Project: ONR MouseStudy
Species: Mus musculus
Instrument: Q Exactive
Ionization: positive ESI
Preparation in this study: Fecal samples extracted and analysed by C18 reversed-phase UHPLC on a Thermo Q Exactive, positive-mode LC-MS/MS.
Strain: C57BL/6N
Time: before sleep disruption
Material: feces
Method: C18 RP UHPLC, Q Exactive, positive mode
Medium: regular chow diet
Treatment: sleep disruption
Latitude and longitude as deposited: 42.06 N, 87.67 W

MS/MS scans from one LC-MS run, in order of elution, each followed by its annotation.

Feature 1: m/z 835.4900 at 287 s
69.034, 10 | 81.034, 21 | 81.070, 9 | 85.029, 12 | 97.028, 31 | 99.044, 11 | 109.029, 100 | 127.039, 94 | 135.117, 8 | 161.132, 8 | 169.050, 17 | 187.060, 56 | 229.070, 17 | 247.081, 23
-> Ion formula C45H71O14+; adduct and structure open.
Assigned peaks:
69.034: C4H5O+
81.034: C5H5O+
81.070: C6H9+
85.029: C4H5O2+
97.028: C5H5O2+
99.044: C5H7O2+
109.029: C6H5O2+
127.039: C6H7O3+
135.117: C10H15+
161.132: C12H17+
169.050: C8H9O4+
187.060: C8H11O5+
229.070: C10H13O6+
247.081: C10H15O7+

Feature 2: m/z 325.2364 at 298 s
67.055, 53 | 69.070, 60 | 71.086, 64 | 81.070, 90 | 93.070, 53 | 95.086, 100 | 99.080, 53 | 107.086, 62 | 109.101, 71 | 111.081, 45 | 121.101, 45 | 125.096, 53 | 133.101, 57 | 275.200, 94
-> Ion formula C19H33O4+; adduct and structure open.
Assigned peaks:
67.055: C5H7+
69.070: C5H9+
71.086: C5H11+
81.070: C6H9+
93.070: C7H9+
95.086: C7H11+
99.080: C6H11O+
107.086: C8H11+
109.101: C8H13+
111.081: C7H11O+
125.096: C8H13O+
133.101: C10H13+
275.200: C18H27O2+ loss of CH6O2

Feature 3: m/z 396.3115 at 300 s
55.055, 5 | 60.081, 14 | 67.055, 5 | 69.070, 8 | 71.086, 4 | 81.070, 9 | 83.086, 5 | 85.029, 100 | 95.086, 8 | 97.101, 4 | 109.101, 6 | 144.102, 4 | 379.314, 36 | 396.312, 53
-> Ion formula C23H42NO4+; adduct and structure open.
Assigned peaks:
55.055: C4H7+
60.081: C3H10N+
67.055: C5H7+
69.070: C5H9+
71.086: C5H11+
81.070: C6H9+
83.086: C6H11+
85.029: C4H5O2+
95.086: C7H11+
97.101: C7H13+
109.101: C8H13+
144.102: C7H14NO2+
396.312: precursor

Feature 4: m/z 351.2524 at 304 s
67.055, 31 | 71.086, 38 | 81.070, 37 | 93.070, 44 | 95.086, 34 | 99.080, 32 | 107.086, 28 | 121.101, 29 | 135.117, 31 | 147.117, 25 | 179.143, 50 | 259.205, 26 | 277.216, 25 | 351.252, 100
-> Ion formula C21H35O4+; adduct and structure open.
Assigned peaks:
67.055: C5H7+
71.086: C5H11+
81.070: C6H9+
93.070: C7H9+
95.086: C7H11+
99.080: C6H11O+
107.086: C8H11+
135.117: C10H15+
147.117: C11H15+
179.143: C12H19O+
259.205: C18H27O+ loss of C3H8O3
277.216: C18H29O2+ loss of C3H6O2
351.252: precursor

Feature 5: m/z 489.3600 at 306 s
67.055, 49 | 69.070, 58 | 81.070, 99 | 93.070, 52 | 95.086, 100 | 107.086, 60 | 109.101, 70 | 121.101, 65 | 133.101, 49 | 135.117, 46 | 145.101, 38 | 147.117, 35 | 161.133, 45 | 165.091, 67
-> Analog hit: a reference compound | CC(=CCCC(C)C1CCC2(C)C3=CCC4C(C)(C)C(=O)CCC4(C)C3CCC12C)C(=O)O | [M+H]+ | delta +34.0055 | +H2O2. 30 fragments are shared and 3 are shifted. That gives C30H48O5 ([M+H]+). The scaffold is a hypothesis.
Assigned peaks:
67.055: C5H7+
69.070: C5H9+
81.070: C6H9+
93.070: C7H9+
95.086: C7H11+
107.086: C8H11+
109.101: C8H13+
133.101: C10H13+
135.117: C10H15+
145.101: C11H13+
147.117: C11H15+
161.133: C12H17+
165.091: C10H13O2+

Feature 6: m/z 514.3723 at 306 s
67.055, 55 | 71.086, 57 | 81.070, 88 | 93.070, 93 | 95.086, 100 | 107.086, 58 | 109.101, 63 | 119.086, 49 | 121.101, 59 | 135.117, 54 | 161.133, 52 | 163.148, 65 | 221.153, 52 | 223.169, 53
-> Best ion formula, uncertain: C28H52NO7+. Another ion of the same compound would help confirm this.
Assigned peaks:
67.055: C5H7+
71.086: C5H11+
81.070: C6H9+
93.070: C7H9+
95.086: C7H11+
107.086: C8H11+
109.101: C8H13+
119.086: C9H11+
135.117: C10H15+
161.133: C12H17+
163.148: C12H19+
221.153: C14H21O2+
223.169: C14H23O2+

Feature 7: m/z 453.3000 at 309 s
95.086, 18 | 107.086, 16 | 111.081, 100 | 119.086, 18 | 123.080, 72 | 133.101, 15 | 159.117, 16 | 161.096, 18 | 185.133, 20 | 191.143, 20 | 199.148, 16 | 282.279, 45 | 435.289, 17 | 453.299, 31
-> Ion formula C29H41O4+; adduct and structure open.
Assigned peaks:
95.086: C7H11+
107.086: C8H11+
111.081: C7H11O+
119.086: C9H11+
123.080: C8H11O+
133.101: C10H13+
159.117: C12H15+
161.096: C11H13O+
185.133: C14H17+
191.143: C13H19O+
199.148: C15H19+
435.289: C29H39O3+ loss of H2O
453.299: precursor

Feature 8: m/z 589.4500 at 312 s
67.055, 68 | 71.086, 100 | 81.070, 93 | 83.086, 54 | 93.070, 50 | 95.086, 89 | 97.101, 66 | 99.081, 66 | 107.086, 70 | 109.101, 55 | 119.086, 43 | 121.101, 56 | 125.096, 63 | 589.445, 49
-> Ion formula C36H61O6+; adduct and structure open.
Assigned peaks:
67.055: C5H7+
71.086: C5H11+
81.070: C6H9+
83.086: C6H11+
93.070: C7H9+
95.086: C7H11+
97.101: C7H13+
99.081: C6H11O+
107.086: C8H11+
109.101: C8H13+
119.086: C9H11+
125.096: C8H13O+
589.445: precursor

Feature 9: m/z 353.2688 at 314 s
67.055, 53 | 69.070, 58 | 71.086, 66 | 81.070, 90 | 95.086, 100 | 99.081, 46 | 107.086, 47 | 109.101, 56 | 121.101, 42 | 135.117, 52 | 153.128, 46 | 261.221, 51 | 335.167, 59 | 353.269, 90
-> Ion formula C21H37O4+; adduct and structure open.
Assigned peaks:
67.055: C5H7+
69.070: C5H9+
71.086: C5H11+
81.070: C6H9+
95.086: C7H11+
99.081: C6H11O+
107.086: C8H11+
109.101: C8H13+
135.117: C10H15+
153.128: C10H17O+
261.221: C18H29O+ loss of C3H8O3
353.269: precursor

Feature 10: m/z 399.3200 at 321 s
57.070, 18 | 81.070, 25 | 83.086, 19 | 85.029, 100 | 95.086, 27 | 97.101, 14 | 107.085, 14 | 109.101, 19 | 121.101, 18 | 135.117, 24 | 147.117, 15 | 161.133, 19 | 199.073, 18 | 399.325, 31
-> Formula C22H42N2O4 ([M+H]+), rings plus double bonds: 3. No structure assigned.
Assigned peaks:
57.070: C4H9+
81.070: C6H9+
83.086: C6H11+
85.029: C4H5O2+
95.086: C7H11+
97.101: C7H13+
107.085: C8H11+
109.101: C8H13+
135.117: C10H15+
147.117: C11H15+
161.133: C12H17+
399.325: precursor

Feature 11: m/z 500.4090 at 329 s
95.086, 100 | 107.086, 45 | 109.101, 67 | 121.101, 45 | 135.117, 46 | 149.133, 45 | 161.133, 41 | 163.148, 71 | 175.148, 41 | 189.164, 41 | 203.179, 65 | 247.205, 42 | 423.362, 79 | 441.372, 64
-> Best ion formula, uncertain: C32H54NO3+.
Assigned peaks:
95.086: C7H11+
107.086: C8H11+
109.101: C8H13+
135.117: C10H15+
149.133: C11H17+
161.133: C12H17+
163.148: C12H19+
175.148: C13H19+
189.164: C14H21+
203.179: C15H23+
247.205: C17H27O+
423.362: C30H47O+ loss of C2H7NO2
441.372: C30H49O2+ loss of C2H5NO

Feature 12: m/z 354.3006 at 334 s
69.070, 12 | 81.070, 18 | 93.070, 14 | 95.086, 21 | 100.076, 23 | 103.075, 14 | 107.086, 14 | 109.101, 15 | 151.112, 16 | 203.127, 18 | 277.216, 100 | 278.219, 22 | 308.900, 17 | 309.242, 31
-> Ion formula C21H40NO3+; adduct and structure open.
Assigned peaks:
69.070: C5H9+
81.070: C6H9+
93.070: C7H9+
95.086: C7H11+
103.075: C5H11O2+
107.086: C8H11+
109.101: C8H13+
151.112: C10H15O+
277.216: C18H29O2+ loss of C3H11NO
309.242: C19H33O3+ loss of C2H7N

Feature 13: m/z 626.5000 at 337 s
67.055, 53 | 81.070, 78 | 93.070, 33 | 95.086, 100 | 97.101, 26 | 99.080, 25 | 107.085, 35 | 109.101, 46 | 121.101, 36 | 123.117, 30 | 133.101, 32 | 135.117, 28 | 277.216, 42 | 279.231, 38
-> C36H68NO7+; most likely C36H64O7 as [M+NH4]+. No structure assigned.
Assigned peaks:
67.055: C5H7+
81.070: C6H9+
93.070: C7H9+
95.086: C7H11+
97.101: C7H13+
99.080: C6H11O+
107.085: C8H11+
109.101: C8H13+
123.117: C9H15+
133.101: C10H13+
135.117: C10H15+
277.216: C18H29O2+
279.231: C18H31O2+
